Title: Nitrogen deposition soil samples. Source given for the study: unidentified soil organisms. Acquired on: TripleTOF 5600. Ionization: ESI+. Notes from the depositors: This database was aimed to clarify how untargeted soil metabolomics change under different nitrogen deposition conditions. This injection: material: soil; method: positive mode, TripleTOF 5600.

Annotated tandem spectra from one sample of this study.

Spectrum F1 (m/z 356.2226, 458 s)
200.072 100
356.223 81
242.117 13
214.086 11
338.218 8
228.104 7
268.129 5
The ion is C22H30NO3+. Class: Pyridines and derivatives. (p = 1.00).
Assigned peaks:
  200.072 = C12H10NO2+
  214.086 = C13H12NO2+
  228.104 = C14H14NO2+
  242.117 = C15H16NO2+
  356.223 = C22H30NO3+ precursor

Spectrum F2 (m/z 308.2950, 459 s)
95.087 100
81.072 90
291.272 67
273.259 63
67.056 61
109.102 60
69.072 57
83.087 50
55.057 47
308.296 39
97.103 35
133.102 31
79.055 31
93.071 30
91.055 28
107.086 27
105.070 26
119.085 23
The ion is C20H38NO+. (p = 1.00).
Assigned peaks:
  79.055 = C6H7+
  81.072 = C6H9+
  83.087 = C6H11+
  91.055 = C7H7+
  93.071 = C7H9+
  95.087 = C7H11+
  97.103 = C7H13+
  105.070 = C8H9+
  107.086 = C8H11+
  109.102 = C8H13+
  119.085 = C9H11+
  133.102 = C10H13+
  273.259 = C20H33+ loss of H2O + NH3
  291.272 = C20H35O+ loss of NH3
  308.296 = C20H38NO+ precursor

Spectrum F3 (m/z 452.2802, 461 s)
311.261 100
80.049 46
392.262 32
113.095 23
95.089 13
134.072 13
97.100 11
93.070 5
Lipid: LPE 16:1 (C21H42NO7P, [M+H]+).
Assigned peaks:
  80.049 = C5H6N+
  93.070 = C7H9+
  97.100 = C7H13+
  113.095 = C7H13O+
  311.261 = C19H35O3+

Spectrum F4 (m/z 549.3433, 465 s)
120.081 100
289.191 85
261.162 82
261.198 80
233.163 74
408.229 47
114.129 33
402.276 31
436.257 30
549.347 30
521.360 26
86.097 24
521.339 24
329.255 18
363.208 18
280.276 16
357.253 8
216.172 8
Ion C32H45N4O4+, likely [M+H]+ of C32H44N4O4; structure open. (p = 0.93).
Assigned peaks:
  86.097 = C5H12N+
  114.129 = C7H16N+
  120.081 = C8H10N+
  216.172 = C10H22N3O2+
  261.162 = C15H21N2O2+
  261.198 = C16H25N2O+
  280.276 = C17H34N3+
  289.191 = C17H25N2O2+
  329.255 = C16H33N4O3+
  363.208 = C23H27N2O2+
  402.276 = C23H36N3O3+
  408.229 = C24H30N3O3+
  436.257 = C26H34N3O3+
  549.347 = C32H45N4O4+ precursor

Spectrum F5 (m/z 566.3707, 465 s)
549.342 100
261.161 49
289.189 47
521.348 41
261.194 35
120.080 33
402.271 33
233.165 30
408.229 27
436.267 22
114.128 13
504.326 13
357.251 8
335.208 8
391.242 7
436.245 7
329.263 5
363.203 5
The ion is C32H48N5O4+. Class: Carboxylic acids and derivatives. (p = 0.98).
Assigned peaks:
  114.128 = C7H16N+
  120.080 = C8H10N+
  233.165 = C14H21N2O+
  261.161 = C15H21N2O2+
  261.194 = C11H25N4O3+
  289.189 = C12H25N4O4+
  335.208 = C17H27N4O3+
  363.203 = C18H27N4O4+
  504.326 = C31H42N3O3+ loss of CH6N2O
  521.348 = C31H45N4O3+ loss of CH3NO
  549.342 = C32H45N4O4+ loss of NH3

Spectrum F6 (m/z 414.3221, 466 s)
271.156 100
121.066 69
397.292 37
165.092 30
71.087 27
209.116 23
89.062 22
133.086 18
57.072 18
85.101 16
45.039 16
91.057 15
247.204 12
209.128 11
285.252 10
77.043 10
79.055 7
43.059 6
Ion C23H44NO5+, likely [M+NH4]+ of C23H40O5; structure open. (p = 0.95).
Assigned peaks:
  57.072 = C4H9+
  79.055 = C6H7+
  85.101 = C6H13+
  121.066 = C8H9O+
  165.092 = C10H13O2+
  209.116 = C12H17O3+
  271.156 = C14H23O5+
Chance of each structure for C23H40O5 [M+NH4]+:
  CCCCCCC(C)(C)c1ccc(OCCOCCOCCOCCO)cc1, p=0.30
  none of these, p=0.70

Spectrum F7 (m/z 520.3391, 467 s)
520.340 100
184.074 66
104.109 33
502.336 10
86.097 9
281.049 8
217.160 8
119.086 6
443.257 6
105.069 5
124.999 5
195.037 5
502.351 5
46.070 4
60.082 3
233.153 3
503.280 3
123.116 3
Tentative: LPC 18:2 (C26H50NO7P, [M+H]+). Double-bond position and branching are not determined.
Assigned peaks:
  86.097 = C5H12N+
  104.109 = C5H14NO+
  124.999 = C2H6O4P+
  184.074 = C5H15NO4P+
  443.257 = C23H40O6P+ loss of C3H11NO
  520.340 = C26H51NO7P+ precursor

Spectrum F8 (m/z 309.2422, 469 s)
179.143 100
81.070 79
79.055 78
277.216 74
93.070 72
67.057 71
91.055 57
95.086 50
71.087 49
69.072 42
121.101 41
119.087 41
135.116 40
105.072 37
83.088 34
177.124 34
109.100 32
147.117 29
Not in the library, but it fragments like FA 18:3;O offset by +14.0157 = +CH2. Ion C19H33O3+, neutral C19H32O3. The formula is firmer than the structure.
Assigned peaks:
  79.055 = C6H7+
  81.070 = C6H9+
  91.055 = C7H7+
  93.070 = C7H9+
  95.086 = C7H11+
  109.100 = C8H13+
  119.087 = C9H11+
  121.101 = C9H13+
  135.116 = C10H15+
  147.117 = C11H15+
  179.143 = C12H19O+
  277.216 = C18H29O2+ loss of CH4O

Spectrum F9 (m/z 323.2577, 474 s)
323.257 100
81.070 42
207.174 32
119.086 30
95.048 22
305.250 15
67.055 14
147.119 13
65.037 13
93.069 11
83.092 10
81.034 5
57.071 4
Best ion formula, uncertain: C20H35O3+. (p = 0.73).
Assigned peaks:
  57.071 = C4H9+
  65.037 = C5H5+
  67.055 = C5H7+
  81.034 = C5H5O+
  81.070 = C6H9+
  93.069 = C7H9+
  119.086 = C9H11+
  147.119 = C11H15+
  207.174 = C14H23O+
  305.250 = C20H33O2+ loss of H2O
  323.257 = C20H35O3+ precursor

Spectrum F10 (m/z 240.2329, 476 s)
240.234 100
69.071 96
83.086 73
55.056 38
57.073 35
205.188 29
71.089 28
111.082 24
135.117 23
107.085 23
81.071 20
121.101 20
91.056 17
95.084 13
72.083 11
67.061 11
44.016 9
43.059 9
The ion is C15H30NO+. (p = 0.97).
Assigned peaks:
  69.071 = C5H9+
  72.083 = C4H10N+
  81.071 = C6H9+
  83.086 = C6H11+
  91.056 = C7H7+
  107.085 = C8H11+
  111.082 = C7H11O+
  121.101 = C9H13+
  240.234 = C15H30NO+ precursor
Chance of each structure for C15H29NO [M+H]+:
  azacyclohexadecan-2-one, O=C1CCCCCCCCCCCCCCN1, p=0.13
  none of these, p=0.87

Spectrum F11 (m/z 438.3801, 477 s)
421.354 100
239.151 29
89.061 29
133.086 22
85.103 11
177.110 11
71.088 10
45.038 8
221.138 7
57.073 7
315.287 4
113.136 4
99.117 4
Ion C23H52NO6+, likely [M+NH4]+ of C23H48O6; structure open. (p = 0.98).
Assigned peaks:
  99.117 = C7H15+
  239.151 = C10H23O6+
  421.354 = C23H49O6+ loss of NH3
Chance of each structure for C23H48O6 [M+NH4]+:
  2-[2-[2-[2-(2-tridecoxyethoxy)ethoxy]ethoxy]ethoxy]ethanol, CCCCCCCCCCCCCOCCOCCOCCOCCOCCO, p=0.13
  CC(C)CCCCCCCCCCOCCOCCOCCOCCOCCO, p=0.09
  CCCCCCCCCCC(C)COCCOCCOCCOCCOCCO (in silico), p=0.03
  none of these, p=0.75

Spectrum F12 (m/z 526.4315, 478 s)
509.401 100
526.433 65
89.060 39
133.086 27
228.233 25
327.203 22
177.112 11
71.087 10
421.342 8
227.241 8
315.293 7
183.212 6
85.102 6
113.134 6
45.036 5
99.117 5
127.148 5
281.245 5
The ion is C27H60NO8+. (p = 0.99).
Assigned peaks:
  71.087 = C5H11+
  85.102 = C6H13+
  99.117 = C7H15+
  113.134 = C8H17+
  127.148 = C9H19+
  183.212 = C13H27+
  228.233 = C14H30NO+
  327.203 = C14H31O8+
  509.401 = C27H57O8+ loss of NH3
  526.433 = C27H60NO8+ precursor

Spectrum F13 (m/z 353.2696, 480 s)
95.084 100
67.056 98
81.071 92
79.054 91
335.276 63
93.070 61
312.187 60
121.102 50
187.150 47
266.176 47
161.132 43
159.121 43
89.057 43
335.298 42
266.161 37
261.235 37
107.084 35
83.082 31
The ion is C21H37O4+. (p = 0.98).
Assigned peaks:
  67.056 = C5H7+
  79.054 = C6H7+
  81.071 = C6H9+
  93.070 = C7H9+
  95.084 = C7H11+
  121.102 = C9H13+
  161.132 = C12H17+
  187.150 = C14H19+

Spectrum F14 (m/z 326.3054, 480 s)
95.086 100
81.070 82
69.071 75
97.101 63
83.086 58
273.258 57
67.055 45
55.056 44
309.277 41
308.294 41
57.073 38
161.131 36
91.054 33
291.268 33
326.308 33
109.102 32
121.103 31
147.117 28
The ion is C20H40NO2+. (p = 1.00).
Assigned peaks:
  67.055 = C5H7+
  69.071 = C5H9+
  81.070 = C6H9+
  83.086 = C6H11+
  91.054 = C7H7+
  95.086 = C7H11+
  97.101 = C7H13+
  109.102 = C8H13+
  147.117 = C11H15+
  161.131 = C12H17+
  273.258 = C20H33+ loss of 2 H2O + NH3
  291.268 = C20H35O+ loss of H2O + NH3
  308.294 = C20H38NO+ loss of H2O
  326.308 = C20H40NO2+ precursor

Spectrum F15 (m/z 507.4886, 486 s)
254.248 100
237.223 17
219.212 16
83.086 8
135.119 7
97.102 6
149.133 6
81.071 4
The ion is C32H63N2O2+. (p = 0.91).
Assigned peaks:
  81.071 = C6H9+
  83.086 = C6H11+
  97.102 = C7H13+
  135.119 = C10H15+
  149.133 = C11H17+
  219.212 = C16H27+
  237.223 = C16H29O+
  254.248 = C16H32NO+

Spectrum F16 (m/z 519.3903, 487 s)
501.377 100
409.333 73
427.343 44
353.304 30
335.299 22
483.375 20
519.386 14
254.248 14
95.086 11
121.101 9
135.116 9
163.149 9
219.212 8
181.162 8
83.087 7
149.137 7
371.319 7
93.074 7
Ion C28H55O8+, likely [M+H]+ of C28H54O8; structure open. (p = 0.96).
Assigned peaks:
  83.087 = C6H11+
  95.086 = C7H11+
  121.101 = C9H13+
  135.116 = C10H15+
  163.149 = C12H19+
  219.212 = C16H27+
  353.304 = C22H41O3+
  371.319 = C22H43O4+
  409.333 = C25H45O4+
  427.343 = C25H47O5+ loss of C3H8O3
  501.377 = C28H53O7+ loss of H2O
  519.386 = C28H55O8+ precursor
Chance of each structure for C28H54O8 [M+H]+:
  O=C(CCCCCCCCCCCCCCCCCCCCC(=O)OCC(O)CO)OCC(O)CO (in silico), p=0.10
  CC(C)CCCCCCCCCCCCCCCC(CC(=O)OCC(O)CO)C(=O)OCC(O)CO, p=0.03
  none of these, p=0.87

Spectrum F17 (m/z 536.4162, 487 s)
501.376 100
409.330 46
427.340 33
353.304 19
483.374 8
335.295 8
Ion C28H58NO8+, likely [M+NH4]+ of C28H54O8; structure open. Class: Glycerolipids. (p = 0.98).
Assigned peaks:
  409.330 = C25H45O4+
  427.340 = C25H47O5+
  483.374 = C28H51O6+ loss of 2 H2O + NH3
  501.376 = C28H53O7+ loss of H2O + NH3
Chance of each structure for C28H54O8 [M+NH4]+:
  O=C(CCCCCCCCCCCCCCCCCCCCC(=O)OCC(O)CO)OCC(O)CO (in silico), p=0.15
  O=C(CCCCCCCCCCCCCCCCCCCCC(=O)OC(CO)CO)OC(CO)CO (in silico), p=0.05
  CC(C)CCCCCCCCCCCCCCCC(CC(=O)OCC(O)CO)C(=O)OCC(O)CO, p=0.05
  none of these, p=0.75

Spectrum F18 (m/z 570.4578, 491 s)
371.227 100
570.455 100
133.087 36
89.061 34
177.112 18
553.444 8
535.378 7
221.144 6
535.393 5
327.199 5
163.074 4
Ion C29H64NO9+, likely [M+NH4]+ of C29H60O9; structure open. (p = 0.92).
Assigned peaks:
  89.061 = C4H9O2+
  133.087 = C6H13O3+
  177.112 = C8H17O4+
  371.227 = C16H35O9+
  570.455 = C29H64NO9+ precursor
Chance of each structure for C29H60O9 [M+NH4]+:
  CCCCCCCCCCCC(C)OCCOCCOCCOCCOCCOCCOCCOCCO, p=0.23
  CCCCCCCCCCCCCOCCOCCOCCOCCOCCOCCOCCOCCO, p=0.06
  CCCCCCC(CCCCCC)OCCOCCOCCOCCOCCOCCOCCOCCO (in silico), p=0.03
  none of these, p=0.68

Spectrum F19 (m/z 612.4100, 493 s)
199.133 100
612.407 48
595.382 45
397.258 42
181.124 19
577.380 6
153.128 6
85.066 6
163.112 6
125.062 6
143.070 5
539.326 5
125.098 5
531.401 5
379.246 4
Ion C33H58NO9+, likely [M+NH4]+ of C33H54O9; structure open. Class: Macrolides and analogues. (p = 0.96).
Assigned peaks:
  85.066 = C5H9O+
  125.098 = C8H13O+
  143.070 = C7H11O3+
  153.128 = C10H17O+
  163.112 = C11H15O+
  181.124 = C11H17O2+
  199.133 = C11H19O3+
  379.246 = C22H35O5+
  397.258 = C22H37O6+
  539.326 = C29H47O9+ loss of C4H11N
  577.380 = C33H53O8+ loss of H2O + NH3
  595.382 = C33H55O9+ loss of NH3
  612.407 = C33H58NO9+ precursor
Chance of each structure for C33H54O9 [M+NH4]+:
  CCC1CC2CCC(O2)C(C)C(=O)OC(CC)CC2CCC(O2)C(C)C(=O)OC(CC)CC2CCC(O2)C(C)C(=O)O1 (in silico), p=0.15
  none of these, p=0.85

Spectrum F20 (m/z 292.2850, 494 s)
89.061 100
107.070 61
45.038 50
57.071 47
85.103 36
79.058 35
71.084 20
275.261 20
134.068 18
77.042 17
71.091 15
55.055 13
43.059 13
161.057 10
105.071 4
Ion C16H38NO3+, likely [M+NH4]+ of C16H34O3; structure open. (p = 0.96).
Assigned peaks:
  55.055 = C4H7+
  57.071 = C4H9+
  71.084 = C5H11+
  85.103 = C6H13+
  107.070 = C4H11O3+
  275.261 = C16H35O3+ loss of NH3
Chance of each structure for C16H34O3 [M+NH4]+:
  2-(2-dodecoxyethoxy)ethanol, CCCCCCCCCCCCOCCOCCO, p=0.41
  none of these, p=0.59

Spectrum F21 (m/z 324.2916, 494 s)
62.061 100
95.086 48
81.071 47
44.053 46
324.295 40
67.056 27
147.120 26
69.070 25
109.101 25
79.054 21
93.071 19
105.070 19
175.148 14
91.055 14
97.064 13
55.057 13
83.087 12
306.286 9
Lipid: NAE 18:2 (C20H37NO2, [M+H]+). The chain is known only by its carbons and double bonds.
Assigned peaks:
  62.061 = C2H8NO+
  69.070 = C5H9+
  79.054 = C6H7+
  81.071 = C6H9+
  83.087 = C6H11+
  91.055 = C7H7+
  93.071 = C7H9+
  95.086 = C7H11+
  97.064 = C6H9O+
  105.070 = C8H9+
  109.101 = C8H13+
  175.148 = C13H19+

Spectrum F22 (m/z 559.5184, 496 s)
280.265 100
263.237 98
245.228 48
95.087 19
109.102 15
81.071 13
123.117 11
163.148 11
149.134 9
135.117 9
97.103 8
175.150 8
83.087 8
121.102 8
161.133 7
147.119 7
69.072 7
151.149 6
The ion is C36H67N2O2+. (p = 0.97).
Assigned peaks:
  81.071 = C6H9+
  83.087 = C6H11+
  95.087 = C7H11+
  97.103 = C7H13+
  109.102 = C8H13+
  121.102 = C9H13+
  123.117 = C9H15+
  135.117 = C10H15+
  147.119 = C11H15+
  149.134 = C11H17+
  151.149 = C11H19+
  161.133 = C12H17+
  163.148 = C12H19+
  175.150 = C13H19+
  245.228 = C18H29+
  263.237 = C18H31O+
  280.265 = C18H34NO+

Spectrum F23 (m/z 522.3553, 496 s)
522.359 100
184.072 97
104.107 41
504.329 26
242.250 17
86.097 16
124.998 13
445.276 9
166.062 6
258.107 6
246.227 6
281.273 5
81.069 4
LPC 18:1, C26H52NO7P, [M+H]+; lysophosphatidylcholine by its class-specific fragments. The chain is known only by its carbons and double bonds.
Assigned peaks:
  81.069 = C6H9+
  86.097 = C5H12N+
  104.107 = C5H14NO+
  166.062 = C5H13NO3P+
  242.250 = C15H32NO+
  445.276 = C23H42O6P+ loss of C3H11NO
  522.359 = C26H53NO7P+ precursor

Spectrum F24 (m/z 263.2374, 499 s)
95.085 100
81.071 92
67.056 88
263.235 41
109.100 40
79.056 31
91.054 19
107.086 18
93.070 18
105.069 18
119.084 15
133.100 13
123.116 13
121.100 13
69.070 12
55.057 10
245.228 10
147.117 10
The ion is C18H31O+. (p = 1.00).
Assigned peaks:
  67.056 = C5H7+
  69.070 = C5H9+
  79.056 = C6H7+
  81.071 = C6H9+
  91.054 = C7H7+
  93.070 = C7H9+
  95.085 = C7H11+
  105.069 = C8H9+
  107.086 = C8H11+
  109.100 = C8H13+
  121.100 = C9H13+
  123.116 = C9H15+
  147.117 = C11H15+
  245.228 = C18H29+ loss of H2O
  263.235 = C18H31O+ precursor

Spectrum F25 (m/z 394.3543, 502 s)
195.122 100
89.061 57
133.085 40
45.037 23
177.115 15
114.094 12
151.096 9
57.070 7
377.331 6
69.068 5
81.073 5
Ion C21H48NO5+, likely [M+NH4]+ of C21H44O5; structure open. (p = 0.96).
Assigned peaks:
  57.070 = C4H9+
  151.096 = C6H15O4+
  195.122 = C8H19O5+
Chance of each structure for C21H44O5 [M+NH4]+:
  2-[2-[2-(2-tridecoxyethoxy)ethoxy]ethoxy]ethanol, CCCCCCCCCCCCCOCCOCCOCCOCCO, p=0.13
  2-[2-[2-(2-tridecan-7-yloxyethoxy)ethoxy]ethoxy]ethanol, CCCCCCC(CCCCCC)OCCOCCOCCOCCO, p=0.06
  CCCCCCCCCCCC(C)OCCOCCOCCOCCO (in silico), p=0.04
  none of these, p=0.77

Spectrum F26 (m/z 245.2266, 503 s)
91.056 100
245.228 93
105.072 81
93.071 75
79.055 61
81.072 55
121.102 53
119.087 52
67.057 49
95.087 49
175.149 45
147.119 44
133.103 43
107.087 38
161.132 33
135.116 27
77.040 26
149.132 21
The ion is C18H29+. (p = 1.00).
Assigned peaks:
  77.040 = C6H5+
  79.055 = C6H7+
  81.072 = C6H9+
  91.056 = C7H7+
  93.071 = C7H9+
  95.087 = C7H11+
  105.072 = C8H9+
  107.087 = C8H11+
  119.087 = C9H11+
  121.102 = C9H13+
  135.116 = C10H15+
  149.132 = C11H17+ loss of C7H12
  161.132 = C12H17+ loss of C6H12
  175.149 = C13H19+ loss of C5H10
  245.228 = C18H29+ precursor

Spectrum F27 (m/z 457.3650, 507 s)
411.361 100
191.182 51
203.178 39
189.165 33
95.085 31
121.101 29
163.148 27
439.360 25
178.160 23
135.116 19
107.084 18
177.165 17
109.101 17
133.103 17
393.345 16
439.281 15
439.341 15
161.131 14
The ion is C30H49O3+. (p = 1.00).
Assigned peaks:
  95.085 = C7H11+
  109.101 = C8H13+
  121.101 = C9H13+
  133.103 = C10H13+
  163.148 = C12H19+
  177.165 = C13H21+
  189.165 = C14H21+
  203.178 = C15H23+
  411.361 = C29H47O+ loss of CH2O2
  439.360 = C30H47O2+ loss of H2O

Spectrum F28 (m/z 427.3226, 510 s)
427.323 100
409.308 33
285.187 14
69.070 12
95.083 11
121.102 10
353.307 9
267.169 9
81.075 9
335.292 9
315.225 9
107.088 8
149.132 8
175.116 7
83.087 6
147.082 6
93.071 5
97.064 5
Best ion formula, uncertain: C28H43O3+. (p = 0.61).
Assigned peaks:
  69.070 = C5H9+
  83.087 = C6H11+
  93.071 = C7H9+
  97.064 = C6H9O+
  121.102 = C9H13+
  147.082 = C10H11O+
  149.132 = C11H17+
  285.187 = C19H25O2+
  409.308 = C28H41O2+ loss of H2O
  427.323 = C28H43O3+ precursor

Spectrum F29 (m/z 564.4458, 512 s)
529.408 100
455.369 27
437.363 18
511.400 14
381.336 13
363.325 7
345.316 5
Ion C30H62NO8+, likely [M+NH4]+ of C30H58O8; structure open. (p = 0.99).
Assigned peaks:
  437.363 = C27H49O4+
  511.400 = C30H55O6+ loss of 2 H2O + NH3
  529.408 = C30H57O7+ loss of H2O + NH3
Chance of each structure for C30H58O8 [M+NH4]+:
  bis(2,3-dihydroxypropyl) tetracosanedioate, O=C(CCCCCCCCCCCCCCCCCCCCCCC(=O)OCC(O)CO)OCC(O)CO, p=0.49
  O=C(CCCCCCCCCCCCCCCCCCCCCCC(=O)OC(CO)CO)OC(CO)CO (in silico), p=0.03
  none of these, p=0.48
